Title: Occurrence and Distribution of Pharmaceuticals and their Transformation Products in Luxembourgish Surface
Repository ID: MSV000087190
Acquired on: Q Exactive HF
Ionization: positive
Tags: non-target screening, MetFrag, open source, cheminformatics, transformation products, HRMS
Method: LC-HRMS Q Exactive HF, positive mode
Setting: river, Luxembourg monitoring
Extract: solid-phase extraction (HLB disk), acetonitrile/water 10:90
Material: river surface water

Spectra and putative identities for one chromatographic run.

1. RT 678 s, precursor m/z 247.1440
strong (>30%): 247.1443 [precursor] 230.1178 [C14H16NO2+ loss of NH3]
medium (5-30%): 138.0916 [C8H12NO+] 110.0602 [C6H8NO+]
weak (<5%): 229.1339 [C14H17N2O+ loss of H2O] 202.1440 188.1072 [C12H14NO+ loss of C2H5NO] 116.0708 [C5H10NO2+] 187.1123 [C13H15O+ loss of CH4N2O] 201.1276 212.1074 [C14H14NO+ loss of H2O + NH3] 188.0710 [C11H10NO2+ loss of C3H9N] 70.0653 [C4H8N+] 189.0911
Call: Composition C14H19N2O2+; not identified further. Confidence 0.91.

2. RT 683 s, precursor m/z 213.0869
strong (>30%): 124.0395 [C6H6NO2+ loss of C3H7NO2] 195.0766 [C9H11N2O3+ loss of H2O] 120.0446 [C7H6NO+ loss of C2H7NO3] 196.1699 170.0451 [C7H8NO4+ loss of C2H5N] 137.1327 213.0891 [precursor]
medium (5-30%): 163.0504 [C8H7N2O2+ loss of CH6O2] 177.0911 94.0290 [C5H4NO+] 109.0160 [C5H3NO2+•] 181.0610 [C8H9N2O3+ loss of CH4O] 70.0289 [C3H4NO+] 88.0759 [C4H10NO+]
Call: C9H13N2O4+; most likely C9H12N2O4 as [M+H]+. No structure assigned. Confidence 0.95.
Structure candidates for C9H12N2O4 [M+H]+, most likely first: CON=C(C(=O)NCCO)c1ccco1 (in silico): 0.16 | other: 0.84

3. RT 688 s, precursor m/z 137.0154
strong (>30%): 137.0156 [precursor] 102.0466 [C8H6+•]
medium (5-30%): 129.0449 119.0494 91.0544 109.0650
weak (<5%): 95.0857 67.0544 93.0701 81.0700 109.1014 95.0493 94.0653 119.0858
Call: Composition C8H6Cl+; not identified further. May be an in-source fragment. Confidence 0.97.

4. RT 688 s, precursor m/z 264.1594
strong (>30%): 107.0493 [C7H7O+] 264.1600 [precursor] 91.0544 [C7H7+] 172.1334 [C9H18NO2+ loss of C6H4O] 147.0806 [C10H11O+] 161.0963 [C11H13O+]
medium (5-30%): 179.1069 [C11H15O2+ loss of C4H7NO] 164.1073 [C10H14NO+] 81.0336 [C5H5O+] 201.1276 [C14H17O+ loss of CH5NO2] 246.1490 [C15H20NO2+ loss of H2O] 79.0544 [C6H7+] 58.0654 [C3H8N+] 173.0964 [C12H13O+ loss of C3H9NO2]
Call: Composition C15H22NO3+; not identified further. Confidence 1.00.

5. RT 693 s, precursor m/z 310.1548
strong (>30%): 310.1553 [precursor] 212.1185 [C13H14N3+ loss of C5H6O2]
medium (5-30%): 292.1446 [C18H18N3O+ loss of H2O] 134.0602 [C8H8NO+]
weak (<5%): 174.0916 [C11H12NO+] 192.1024 [C11H14NO2+] 119.0605 [C7H7N2+] 211.1447 99.0443 164.0933 278.0711 292.1909 265.1544 94.0653
Call: C18H20N3O2+; most likely C18H19N3O2 as [M+H]+. No structure assigned. Likely class: Benzene and substituted derivatives. Confidence 0.94.
Structure candidates for C18H19N3O2 [M+H]+, most likely first: CC(=O)CCC(=O)NC(=Nc1ccccc1)Nc1ccccc1 (in silico): 0.16 | other: 0.84

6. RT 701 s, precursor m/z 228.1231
strong (>30%): 154.1229 [C9H16NO+ loss of C2H2O3] 228.1234 [precursor] 167.1069 [C10H15O2+ loss of CH3NO2] 210.1129 [C11H16NO3+ loss of H2O] 192.1021 [C11H14NO2+ loss of 2 H2O] 164.1073 [C10H14NO+ loss of CH2O2 + H2O] 60.0447 [C2H6NO+] 116.0708 [C5H10NO2+] 182.1180 [C10H16NO2+ loss of CH2O2]
medium (5-30%): 138.0916 [C8H12NO+ loss of C3H6O3] 98.0603 [C5H8NO+] 126.0915 [C7H12NO+] 127.0755 [C7H11O2+] 140.0708 [C7H10NO2+ loss of C4H8O2]
Call: Composition C11H18NO4+; not identified further. Confidence 1.00.

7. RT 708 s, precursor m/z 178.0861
strong (>30%): 160.0759 [C10H10NO+ loss of H2O] 178.0864 [precursor]
medium (5-30%): 132.0809 [C9H10N+ loss of CH2O2] 146.0602 [C9H8NO+ loss of CH4O] 132.0445 [C8H6NO+ loss of C2H6O] 150.0915 [C9H12NO+ loss of CO]
weak (<5%): 118.0652 150.0553 136.0758
Call: C10H12NO2+; most likely C10H11NO2 as [M+H]+. No structure assigned. Confidence 0.89.
Structure candidates for C10H11NO2 [M+H]+, most likely first: 3-(2-hydroxyethyl)-1,3-dihydroindol-2-one, O=C1Nc2ccccc2C1CCO: 0.09 | 3-hydroxy-1,3,4,5-tetrahydro-1-benzazepin-2-one, O=C1Nc2ccccc2CCC1O: 0.08 | 3a-Hydroxyfuroindoline, OC12CCOC1Nc1ccccc12: 0.04 | CC1c2ccccc2NC(=O)C1O (in silico): 0.03 | other: 0.76

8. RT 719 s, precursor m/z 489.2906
strong (>30%): 89.0599 [C4H9O2+] 133.0861 [C6H13O3+]
medium (5-30%): 101.0599 [C5H9O2+] 145.0861 [C7H13O3+] 87.0442 [C4H7O2+]
weak (<5%): 57.0338 177.1125
Call: Composition C21H45O12+; not identified further. Confidence 0.97.

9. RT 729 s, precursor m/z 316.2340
strong (>30%): 299.2080 [C14H27N4O3+ loss of NH3] 273.2286 [C13H29N4O2+ loss of HNCO] 316.2343 [precursor] 86.0966 [C5H12N+]
medium (5-30%): 146.1289 [C6H16N3O+] 146.1180 [C7H16NO2+] 129.1024 [C6H13N2O+] 172.1082 [C7H14N3O2+] 103.1232 [C5H15N2+] 154.0977 [C7H12N3O+] 171.1242 [C7H15N4O+] 255.2181 [C13H27N4O+ loss of CH3NO2]
weak (<5%): 282.1814 128.1073
Call: Best ion formula, uncertain: C14H30N5O3+. Confidence 0.88.

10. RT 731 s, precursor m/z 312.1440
strong (>30%): 236.1284 [C13H18NO3+ loss of C2H4O3] 312.1440 [precursor] 160.1123 [C11H14N+] 134.0966 [C9H12N+]
medium (5-30%): 133.0894 [C9H11N+•] 210.1127 [C11H16NO3+] 89.0599 [C4H9O2+] 103.0392 [C4H7O3+] 87.0442 [C4H7O2+]
weak (<5%): 132.0810 [C9H10N+] 145.0888 131.0701 190.1226 175.0969
Call: Composition C15H22NO6+; not identified further. Likely class: Benzene and substituted derivatives. Confidence 1.00.

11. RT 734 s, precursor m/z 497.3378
strong (>30%): 497.3381 [precursor] 479.3276 [C30H43N2O3+ loss of H2O] 302.2117 [C19H28NO2+]
medium (5-30%): 480.3117 [C30H42NO4+ loss of NH3] 354.0835 248.1647 [C15H22NO2+] 353.0806 461.3165 [C30H41N2O2+ loss of 2 H2O]
weak (<5%): 318.2065 [C19H28NO3+] 462.3013 [C30H40NO3+ loss of H2O + NH3]
Call: Composition C30H45N2O4+; not identified further. Confidence 0.97.

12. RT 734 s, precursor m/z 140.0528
strong (>30%): 140.0531 [precursor]
medium (5-30%): 87.0265 [C4H7S+ loss of C3H3N]
weak (<5%): 53.0390 [C4H5+ loss of C3H5NS] 112.0758 95.0858 55.0545 [C4H7+ loss of C3H3NS] 69.0700 [C5H9+ loss of C2HNS] 98.0601 122.0966 123.0807 94.0652 [C6H8N+ loss of CH2S] 108.0809 [C7H10N+ loss of S] 80.0496 [C5H6N+ loss of C2H4S] 122.0603
Call: Composition C7H10NS+; not identified further. Confidence 0.97.

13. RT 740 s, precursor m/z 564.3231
strong (>30%): 89.0598 [C4H9O2+] 133.0861 [C6H13O3+] 103.0391 [C4H7O3+]
medium (5-30%): 145.0861 [C7H13O3+] 87.0442 [C4H7O2+] 101.0599 [C5H9O2+] 147.0653 [C6H11O4+] 177.1123 [C8H17O4+] 99.0442 [C5H7O2+]
weak (<5%): 57.0338 [C3H5O+] 131.0705 [C6H11O3+] 163.0965 107.0705 59.0494
Call: C23H50NO14+; most likely C23H46O14 as [M+NH4]+. No structure assigned. Likely class: Glycerolipids. Confidence 0.99.

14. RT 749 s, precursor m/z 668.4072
strong (>30%): 89.0599 [C4H9O2+] 133.0861 [C6H13O3+] 101.0599 [C5H9O2+] 145.0861 [C7H13O3+]
medium (5-30%): 87.0442 [C4H7O2+] 57.0337 [C3H5O+] 99.0443 [C5H7O2+] 177.1124 [C8H17O4+]
weak (<5%): 207.1231 [C9H19O5+] 163.0967 [C7H15O4+] 189.1126 [C9H17O4+] 131.0706 107.0704 151.0968
Call: C28H62NO16+; most likely C28H58O16 as [M+NH4]+. No structure assigned. Confidence 0.96.

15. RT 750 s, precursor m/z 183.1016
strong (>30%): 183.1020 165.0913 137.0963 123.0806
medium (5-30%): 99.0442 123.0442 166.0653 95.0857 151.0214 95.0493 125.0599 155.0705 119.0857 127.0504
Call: Unassigned.

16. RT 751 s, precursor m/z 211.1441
strong (>30%): 211.1442 [precursor] 193.1337 [C11H17N2O+ loss of H2O]
weak (<5%): 168.1386 [C10H18NO+ loss of HNCO] 151.1119 [C10H15O+ loss of CH4N2O] 151.0755 [C9H11O2+ loss of C2H8N2] 69.0701 [C5H9+] 123.0807 [C8H11O+ loss of C3H8N2O] 165.0913 [C10H13O2+ loss of CH6N2] 99.0443 [C5H7O2+] 153.0914 [C9H13O2+ loss of C2H6N2] 147.1170 137.0963 [C9H13O+ loss of C2H6N2O] 135.0804 [C9H11O+ loss of C2H8N2O] 109.0649 [C7H9O+]
Call: C11H19N2O2+; most likely C11H18N2O2 as [M+H]+. No structure assigned. Confidence 0.85.
Structure candidates for C11H18N2O2 [M+H]+, most likely first: Cyclo(proline-leucine), CC(C)CC1NC(=O)C2CCCN2C1=O: 0.16 | 6a-methyl-4-pentyl-3a,4-dihydro-3H-furo[3,4-c]pyrazol-6-one, CCCCCC1OC(=O)C2(C)N=NCC12: 0.05 | other: 0.79

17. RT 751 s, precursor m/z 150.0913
strong (>30%): 150.0916 [precursor] 108.0809 [C7H10N+ loss of C2H2O]
weak (<5%): 132.0810 [C9H10N+ loss of H2O] 107.0856 [C8H11+ loss of HNCO] 122.0967 122.0604 132.0890 122.1046 132.0445 94.0732 109.0649 105.0701
Call: Composition C9H12NO+; not identified further. Confidence 0.99.

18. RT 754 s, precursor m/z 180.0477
strong (>30%): 180.0481 [precursor] 117.0574 [C8H7N+•] 163.0452 [C9H9NS+•]
medium (5-30%): 165.0245 [C8H7NOS+•] 162.0916 80.0495 [C5H6N+ loss of C4H4OS] 122.0966 132.0446 [C8H6NO+ loss of CH4S]
weak (<5%): 150.0915 134.0965 162.0553 101.0599 152.1072 138.0916
Call: C9H10NOS+; most likely C9H9NOS as [M+H]+. No structure assigned. Confidence 0.97.

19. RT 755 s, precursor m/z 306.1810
strong (>30%): 306.1818 [precursor] 289.1548 [C16H21N2O3+ loss of NH3] 167.0818 [C8H11N2O2+]
medium (5-30%): 138.0915 [C8H12NO+] 149.0712 [C8H9N2O+] 181.0974 [C9H13N2O2+] 169.0974 [C8H13N2O2+]
weak (<5%): 261.1599 [C15H21N2O2+ loss of CH3NO] 271.1444 [C16H19N2O2+ loss of H2O + NH3] 260.1155 261.1238 [C14H17N2O3+ loss of C2H7N] 288.1738 233.1286 288.1212
Call: Best ion formula, uncertain: C16H24N3O3+. Confidence 0.86.

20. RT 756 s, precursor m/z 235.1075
strong (>30%): 159.0919 [C10H11N2+ loss of C2H4O3] 235.1079 [precursor]
medium (5-30%): 217.0972 [C12H13N2O2+ loss of H2O] 175.1120 217.1226 189.1276 86.0966
weak (<5%): 189.0911 161.0963 177.0912 193.0700 175.0756 217.0863 171.1172
Call: C12H15N2O3+; most likely C12H14N2O3 as [M+H]+. No structure assigned. Confidence 0.84.

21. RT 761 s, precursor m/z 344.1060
strong (>30%): 226.0534 [C10H12NO3S+] 344.1066 [precursor] 119.0606 [C7H7N2+]
medium (5-30%): 311.1266 [C17H17N3O3+•] 154.0323 [C7H8NOS+]
weak (<5%): 195.0892 310.1193 194.0815 212.0920
Call: C17H18N3O3S+; most likely C17H17N3O3S as [M+H]+. No structure assigned. Likely class: Benzimidazoles. Confidence 0.99.
Structure candidates for C17H17N3O3S [M+H]+, most likely first: Cc1c(OCCC(=O)O)ccnc1CSc1nc2ccccc2[nH]1 (in silico): 0.22 | other: 0.78

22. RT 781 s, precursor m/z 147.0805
strong (>30%): 147.0806 [precursor] 119.0857 [C9H11+ loss of CO] 91.0544 [C7H7+ loss of C3H4O]
medium (5-30%): 105.0701 [C8H9+ loss of C2H2O] 129.0700 [C10H9+ loss of H2O] 117.0700 [C9H9+ loss of CH2O] 119.0494 [C8H7O+ loss of C2H4]
weak (<5%): 79.0543 [C6H7+ loss of C4H4O] 103.0543 [C8H7+ loss of C2H4O] 132.0571 107.0492 55.0545 93.0701 55.0181
Call: Composition C10H11O+; not identified further. Likely class: Benzene and substituted derivatives. Confidence 1.00.

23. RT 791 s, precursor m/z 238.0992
strong (>30%): 238.0993 [precursor]
medium (5-30%): 167.0499 [C9H10ClN+•] 166.0421 [C9H9ClN+ loss of C4H8O] 139.0311 [C8H8Cl+ loss of C5H9NO]
weak (<5%): 72.0809 [C4H10N+] 71.0731 131.0732 [C9H9N+•] 167.0263 [C9H8ClO+ loss of C4H9N] 220.0888 [C13H15ClN+ loss of H2O] 182.0370 [C9H9ClNO+ loss of C4H8] 70.0653 [C4H8N+] 184.0525 [C9H11ClNO+ loss of C4H6] 220.1324 220.0759
Call: C13H18ClNO2, seen as [M+H-H2O]+. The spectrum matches Radafaxine, CC1NC(C)(C)COC1(O)c1cccc(Cl)c1 (MSI level 2). Class: Oxazinanes.

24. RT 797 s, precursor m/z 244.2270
strong (>30%): 130.1229 [C7H16NO+] 226.2168 [C14H28NO+ loss of H2O]
medium (5-30%): 244.2273 [precursor] 85.0650 [C5H9O+]
weak (<5%): 99.0806
Call: Composition C14H30NO2+; not identified further. Confidence 0.97.

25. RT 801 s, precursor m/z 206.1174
strong (>30%): 206.1177 [precursor]
medium (5-30%): 188.1072 [C12H14NO+ loss of H2O] 91.0544 [C7H7+]
weak (<5%): 146.0966 [C10H12N+ loss of C2H4O2] 160.1124 [C11H14N+ loss of CH2O2] 143.0857 [C11H11+ loss of CH5NO2] 129.0699 [C10H9+ loss of C2H7NO2] 85.0285 [C4H5O2+] 139.0028 188.0708 120.0558 160.0760 [C10H10NO+ loss of C2H6O] 161.0963 [C11H13O+ loss of CH3NO] 188.0345
Call: Composition C12H16NO2+; not identified further. Confidence 0.99.

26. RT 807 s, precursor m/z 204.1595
strong (>30%): 88.0758 [C4H10NO+] 106.0864 [C4H12NO2+ loss of C6H10O] 143.1069 [C8H15O2+ loss of C2H7NO] 190.0501
medium (5-30%): 204.1595 [precursor] 70.0653 [C4H8N+] 99.0806 [C6H11O+] 71.0857 [C5H11+]
weak (<5%): 186.1491 176.0711 186.0914 176.1070 162.0915
Call: Composition C10H22NO3+; not identified further. Likely class: Fatty Acyls. Confidence 1.00.

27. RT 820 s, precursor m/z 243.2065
strong (>30%): 159.1494 [C8H19N2O+ loss of C5H8O] 142.1229 [C8H16NO+]
medium (5-30%): 243.2065 [precursor] 100.1122 [C6H14N+] 57.0702 [C4H9+] 201.1965 [C11H25N2O+ loss of C2H2O] 169.0609 197.1325 183.1170 86.0602 [C4H8NO+] 225.1277 215.1436 225.0914
weak (<5%): 70.0653 [C4H8N+]
Call: C13H27N2O2+; most likely C13H26N2O2 as [M+H]+. No structure assigned. Confidence 0.99.
Structure candidates for C13H26N2O2 [M+H]+, most likely first: N-(6-acetamidohexyl)-2-methylbutanamide, CCC(C)C(=O)NCCCCCCNC(C)=O: 0.08 | CCCCC(=O)NCCCCCCNC(C)=O (in silico): 0.05 | other: 0.87

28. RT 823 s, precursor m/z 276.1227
strong (>30%): 276.1230 [precursor]
medium (5-30%): 110.0602 [C6H8NO+] 258.1123 [C15H16NO3+ loss of H2O]
weak (<5%): 230.1175 [C14H16NO2+ loss of CH2O2] 107.0492 [C7H7O+] 108.0446 [C6H6NO+] 258.0220 258.1487 258.1852 216.1019 [C13H14NO2+ loss of C2H4O2] 230.0808 [C13H12NO3+ loss of C2H6O] 58.0654 [C3H8N+] 139.0868 186.0914 [C12H12NO+ loss of C3H6O3]
Call: Composition C15H18NO4+; not identified further. Confidence 0.98.

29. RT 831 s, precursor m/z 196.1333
strong (>30%): 124.0758 [C7H10NO+ loss of C4H8O] 196.1334 [precursor]
medium (5-30%): 178.1228 [C11H16NO+ loss of H2O] 126.0915 [C7H12NO+ loss of C4H6O] 140.1071 [C8H14NO+ loss of C3H4O]
weak (<5%): 83.0856 [C6H11+] 122.0967 [C8H12N+ loss of C3H6O2] 168.1384
Call: Composition C11H18NO2+; not identified further. Confidence 0.99.

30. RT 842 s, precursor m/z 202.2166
strong (>30%): 202.2166 [precursor]
medium (5-30%): 142.1592 [C9H20N+ loss of C3H8O] 90.0551 71.0857 [C5H11+] 57.0701 [C4H9+]
weak (<5%): 90.0915 [C4H12NO+] 72.0445 72.0809 [C4H10N+] 160.0758
Call: C12H28NO+; most likely C12H27NO as [M+H]+. No structure assigned. Confidence 0.93.

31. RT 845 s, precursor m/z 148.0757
strong (>30%): 148.0759 [precursor]
medium (5-30%): 106.0653 [C7H8N+ loss of C2H2O]
weak (<5%): 130.0654 [C9H8N+ loss of H2O] 120.0810 [C8H10N+ loss of CO] 120.0890 130.0289 131.0494 [C9H7O+ loss of NH3] 105.0700 [C8H9+ loss of HNCO] 106.0735 94.0654 [C6H8N+ loss of C3H2O] 91.0544 [C7H7+ loss of C2H3NO] 120.0446 [C7H6NO+ loss of C2H4] 92.0577
Call: Composition C9H10NO+; not identified further. Confidence 1.00.

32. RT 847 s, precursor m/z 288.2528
strong (>30%): 288.2534 [precursor]
medium (5-30%): 71.0493 [C4H7O+] 158.1906 [C10H24N+] 131.0705 [C6H11O3+]
weak (<5%): 216.1290 228.2325 [C14H30NO+ loss of C2H4O2] 113.0597 [C6H9O2+] 270.1103 215.1266 270.1491 85.0648 242.1175 228.1015 260.1273
Call: Composition C16H34NO3+; not identified further. Confidence 0.99.

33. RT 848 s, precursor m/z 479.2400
strong (>30%): 207.0920 [C14H11N2+] 100.0759 [C5H10NO+]
medium (5-30%): 82.0652 [C5H8N+] 200.1285 [C10H18NO3+] 235.0980 228.1234 [C11H18NO4+] 182.1178 [C10H16NO2+] 224.1185 [C14H14N3+]
weak (<5%): 89.0599 379.1877 195.0921
Call: C25H31N6O4+; most likely C25H30N6O4 as [M+H]+. No structure assigned. Confidence 0.95.
